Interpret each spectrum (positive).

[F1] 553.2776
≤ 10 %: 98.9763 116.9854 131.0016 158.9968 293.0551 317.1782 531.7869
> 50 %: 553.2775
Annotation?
Unassigned. CE 27.5.

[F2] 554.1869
10–50 %: 70.0659 72.0816 85.0291 [C4H5O2+] 86.0971 110.0716 130.0653 136.0759 205.0648 [C15H9O+] 223.0756 [C15H11O2+] 233.0604 [C16H9O2+] 251.0702 [C16H11O3+] 269.0807 [C16H13O4+] 307.0600
> 50 %: 113.0236 [C5H5O3+] 279.0651 [C17H11O4+] 297.0757 [C17H13O5+] 325.0706 357.0969 [C19H17O7+]
Which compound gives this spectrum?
Composition C25H32NO13+; not identified further. CE 27.5.

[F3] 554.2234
≤ 10 %: 81.0342 [C5H5O+] 85.0291 [C4H5O2+] 183.0437 [C12H7O2+] 187.0754 [C12H11O2+] 200.0469 340.1237
10–50 %: 68.9958 70.0659 131.0493 [C9H7O+] 151.0393 [C8H7O3+] 163.0752 [C10H11O2+] 207.0660 [C11H11O4+] 215.0702 [C13H11O3+] 233.0805 [C13H13O4+] 321.1124 554.2310 [C26H36NO12+ (precursor)]
> 50 %: 137.0598 [C8H9O2+] 339.1226
Identity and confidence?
Composition C26H36NO12+; not identified further. CE 27.5.
